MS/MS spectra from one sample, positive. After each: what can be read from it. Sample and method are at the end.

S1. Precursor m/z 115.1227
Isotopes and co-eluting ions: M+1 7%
44.049 47 C2H6N+ loss of C4H9N
55.054 200 C4H7+ loss of C2H8N2
70.065 125 C4H8N+ loss of C2H7N
72.081 999 C4H10N+ loss of C2H5N
87.092 50 C4H11N2+ loss of C2H4
98.097 59 C6H12N+ loss of NH3
115.123 71 C6H15N2+ precursor
Identity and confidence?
C6H15N2+; most likely C6H14N2 as [M+H]+. No structure assigned. (p = 0.74). Observed at 11.2 min. Energy setting: 50.
Structure candidates for C6H14N2 [M+H]+, most likely first: 2,4,5-trimethylimidazolidine, CC1NC(C)C(C)N1 (0.05) | 2-methyl-1,3-diazepane, CC1NCCCCN1 (0.04) | N'-ethenylbutane-1,4-diamine, C=CNCCCCN (0.04) | 2-(aziridin-1-yl)-2-methylpropan-1-amine, CC(C)(CN)N1CC1 (0.03) | something else (0.84)

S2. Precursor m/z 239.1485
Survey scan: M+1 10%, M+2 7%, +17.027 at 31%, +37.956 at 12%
89.060 999 C4H9O2+
131.119 265
172.005 262
213.820 257
What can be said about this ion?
Ion formula C10H23O6+; adduct and structure open. (p = 0.96). Observed at 11.2 min. Energy setting: 50.
Structure candidates for C10H22O6 [M+H]+, most likely first: pentaethylene glycol, OCCOCCOCCOCCOCCO (0.46) | something else (0.54)

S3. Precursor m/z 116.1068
67.946 53
70.065 999 C4H8N+ loss of C2H6O
72.081 166 C4H10N+ loss of C2H4O
98.097 129 C6H12N+ loss of H2O
116.107 101 C6H14NO+ precursor
What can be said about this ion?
Ion formula C6H14NO+; adduct and structure open. (p = 1.00). Observed at 11.2 min. Energy setting: 50.

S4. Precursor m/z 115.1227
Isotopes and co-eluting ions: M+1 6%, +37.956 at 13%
44.050 52 C2H6N+ loss of C4H9N
55.054 225 C4H7+ loss of C2H8N2
70.065 105 C4H8N+ loss of C2H7N
72.081 999 C4H10N+ loss of C2H5N
87.092 48 C4H11N2+ loss of C2H4
93.932 43
99.973 41
115.123 123 C6H15N2+ precursor
What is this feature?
C6H15N2+; most likely C6H14N2 as [M+H]+. No structure assigned. (p = 0.74). Observed at 11.2 min. Energy setting: 50.
Structure candidates for C6H14N2 [M+H]+, most likely first: 2,4,5-trimethylimidazolidine, CC1NC(C)C(C)N1 (0.05) | 2-methyl-1,3-diazepane, CC1NCCCCN1 (0.04) | N'-ethenylbutane-1,4-diamine, C=CNCCCCN (0.04) | 2-(aziridin-1-yl)-2-methylpropan-1-amine, CC(C)(CN)N1CC1 (0.03) | something else (0.84)

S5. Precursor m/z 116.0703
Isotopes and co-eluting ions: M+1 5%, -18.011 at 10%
70.065 999 C4H8N+ pyrrolinium (proline/pyrrolidine immonium)
72.081 169 C4H10N+ loss of CO2
73.084 110
92.889 61
98.096 104
116.070 285 C5H10NO2+ precursor
Identity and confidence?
Best structure, with high confidence: Proline, O=C(O)C1CCCN1 (C5H9NO2, [M+H]+). (p = 0.95). Observed at 11.2 min. Energy setting: 50.
Structure candidates for C5H9NO2 [M+H]+, most likely first: Proline, O=C(O)C1CCCN1 (0.95) | something else (0.05)

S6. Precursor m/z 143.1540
55.054 280 C4H7+ loss of C4H12N2
71.043 222
72.081 549 C4H10N+ loss of C4H9N
91.009 211
100.112 999 C6H14N+ loss of C2H5N
Which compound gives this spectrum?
Ion formula C8H19N2+; adduct and structure open. (p = 1.00). Observed at 11.2 min. Energy setting: 50.

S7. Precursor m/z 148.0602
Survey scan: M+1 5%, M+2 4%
56.050 57 C3H6N+ loss of C2H4O4
84.044 999 C4H6NO+ loss of CH2O2 + H2O
102.055 217 C4H8NO2+ loss of CH2O2
130.050 180 C5H8NO3+ loss of H2O
148.060 73 C5H10NO4+ precursor
Best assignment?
Best structure, with high confidence: glutamic acid, NC(CCC(=O)O)C(=O)O (C5H9NO4, [M+H]+). (p = 0.94). Observed at 11.3 min. Energy setting: 50.
Structure candidates for C5H9NO4 [M+H]+, most likely first: glutamic acid, NC(CCC(=O)O)C(=O)O (0.94) | something else (0.06)

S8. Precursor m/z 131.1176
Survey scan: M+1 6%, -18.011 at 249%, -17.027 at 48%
71.925 58
81.974 56
84.081 71 C5H10N+ loss of CH5NO
87.921 66
88.076 118 C4H10NO+ loss of C2H5N
104.098 63
113.108 60 C6H13N2+ loss of H2O
131.118 999 C6H15N2O+ precursor
Best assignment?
Ion formula C6H15N2O+; adduct and structure open. (p = 0.96). Observed at 11.2 min. Energy setting: 50.
Structure candidates for C6H14N2O [M+H]+, most likely first: 1-Piperazineethanol, OCCN1CCNCC1 (0.28) | CC1NCCNCC1O (in silico) (0.03) | something else (0.69)

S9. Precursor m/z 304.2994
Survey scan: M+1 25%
58.065 396 C3H8N+
91.054 999 C7H7+
134.966 49
138.921 42
208.884 61
212.238 221 C14H30N+ loss of C7H8
274.302 41
304.300 713 C21H38N+ precursor
What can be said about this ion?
Ion formula C21H38N+; adduct and structure open. (p = 1.00). Observed at 11.2 min. Energy setting: 50.

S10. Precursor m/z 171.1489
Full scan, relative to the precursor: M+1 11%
46.065 999 C2H8N+
55.054 507 C4H7+
72.044 979 C3H6NO+ loss of C6H13N
89.071 595 C3H9N2O+ loss of C6H10
171.149 653 C9H19N2O+ precursor
Best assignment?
C9H19N2O+; most likely C9H18N2O as [M+H]+. No structure assigned. (p = 0.99). Observed at 11.2 min. Energy setting: 50.
Structure candidates for C9H18N2O [M+H]+, most likely first: 3-Cyclohexyl-1,1-dimethylurea, CN(C)C(=O)NC1CCCCC1 (0.31) | something else (0.69)

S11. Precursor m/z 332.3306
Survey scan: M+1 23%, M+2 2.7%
57.070 20
58.065 388 C3H8N+
91.054 999 C7H7+
240.268 239 C16H34N+ loss of C7H8
332.331 689 C23H42N+ precursor
Identity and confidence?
Ion formula C23H42N+; adduct and structure open. (p = 1.00). Observed at 11.2 min. Energy setting: 50.

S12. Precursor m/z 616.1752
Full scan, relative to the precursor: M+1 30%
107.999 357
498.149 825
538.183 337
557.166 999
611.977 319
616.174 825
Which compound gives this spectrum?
Unassigned. Observed at 11.2 min. Energy setting: 50.

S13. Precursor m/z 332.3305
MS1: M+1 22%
58.065 366 C3H8N+
91.054 999 C7H7+
240.269 233 C16H34N+ loss of C7H8
332.331 787 C23H42N+ precursor
Best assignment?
Benzyl-dimethyl-tetradecylammonium, CCCCCCCCCCCCCC[N+](C)(C)Cc1ccccc1 or a close isomer (C23H42N, [M]+). Likely class: Benzene and substituted derivatives. (p = 0.97). Observed at 11.2 min. Energy setting: 50.
Structure candidates for C23H42N [M]+, most likely first: Benzyl-dimethyl-tetradecylammonium, CCCCCCCCCCCCCC[N+](C)(C)Cc1ccccc1 (0.97) | something else (0.03)

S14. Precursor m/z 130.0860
41.039 190 C3H5+ loss of C3H7NO2
57.070 845 C4H9+ loss of C2H3NO2
74.096 452 C4H12N+ loss of C2O2
75.921 108
84.044 999 C4H6NO+ loss of C2H6O
84.081 537 C5H10N+ loss of CH2O2
130.087 241 C6H12NO2+ precursor
What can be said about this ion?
C6H12NO2+; most likely C6H11NO2 as [M+H]+. No structure assigned. (p = 0.92). Observed at 11.2 min. Energy setting: 50.
Structure candidates for C6H11NO2 [M+H]+, most likely first: Pipecolic acid, O=C(O)C1CCCCN1 (0.20) | cycloleucine, NC1(C(=O)O)CCCC1 (0.04) | 2-imino-3-methylpentanoic acid, CCC(C)C(=N)C(=O)O (0.04) | N-(2-methylpropyl)-2-oxoacetamide, CC(C)CNC(=O)C=O (0.03) | something else (0.69)

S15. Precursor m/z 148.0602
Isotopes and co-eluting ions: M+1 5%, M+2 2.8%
56.049 78 C3H6N+ loss of C2H4O4
84.044 999 C4H6NO+ loss of CH2O2 + H2O
85.028 31 C4H5O2+ loss of CH5NO2
102.055 217 C4H8NO2+ loss of CH2O2
130.050 164 C5H8NO3+ loss of H2O
148.060 88 C5H10NO4+ precursor
Best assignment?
glutamic acid, C5H9NO4, [M+H]+, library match (level 2). SMILES NC(CCC(=O)O)C(=O)O. Observed at 11.2 min. Energy setting: 50.

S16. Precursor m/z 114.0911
43.018 62 C2H3O+ loss of C4H9N
44.049 999 C2H6N+ loss of C4H6O
58.065 51 C3H8N+ loss of C3H4O
68.050 49 C4H6N+ loss of C2H6O
70.065 55 C4H8N+ loss of C2H4O
72.081 124 C4H10N+ loss of C2H2O
86.060 57 C4H8NO+ loss of C2H4
86.071 79
101.056 48
114.091 212 C6H12NO+ precursor
Which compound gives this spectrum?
Ion formula C6H12NO+; adduct and structure open. (p = 0.97). Observed at 11.2 min. Energy setting: 50.

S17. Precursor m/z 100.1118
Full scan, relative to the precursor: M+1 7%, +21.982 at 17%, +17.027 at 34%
55.054 353 C4H7+ loss of C2H7N
68.004 95
83.086 170 C6H11+ loss of NH3
100.112 999 C6H14N+ precursor
Annotation?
Ion formula C6H14N+; adduct and structure open. (p = 1.00). Observed at 11.2 min. Energy setting: 50.

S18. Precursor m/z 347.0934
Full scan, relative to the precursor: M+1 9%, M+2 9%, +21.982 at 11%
70.065 84 C4H8N+
84.081 186 C5H10N+
91.891 67
97.076 134 C5H9N2+
110.874 69
112.100 338
148.971 62 C3HO7+
192.056 101
221.095 94 C8H17N2O3S+
239.106 131 C8H19N2O4S+
347.094 999 C10H23N2O7S2+ precursor
Identity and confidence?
C10H23N2O7S2+; most likely C10H22N2O7S2 as [M+H]+. No structure assigned. Likely class: Diazinanes. (p = 0.94). Observed at 11.2 min. Energy setting: 50.
Structure candidates for C10H22N2O7S2 [M+H]+, most likely first: O=S(=O)(O)CCOCCN1CCN(CCS(=O)(=O)O)CC1 (in silico) (0.21) | O=S(=O)(O)CCOS(=O)(=O)CCN1CCN(CCO)CC1 (0.05) | something else (0.74)

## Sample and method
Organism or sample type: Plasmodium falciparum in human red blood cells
Acquired on: Thermo Orbitrap Exploris 240
Treatment: vehicle (DMSO)
Health: infected
Material: red blood cells
Strain: PfD7-GFP
Time: 8 h
Sample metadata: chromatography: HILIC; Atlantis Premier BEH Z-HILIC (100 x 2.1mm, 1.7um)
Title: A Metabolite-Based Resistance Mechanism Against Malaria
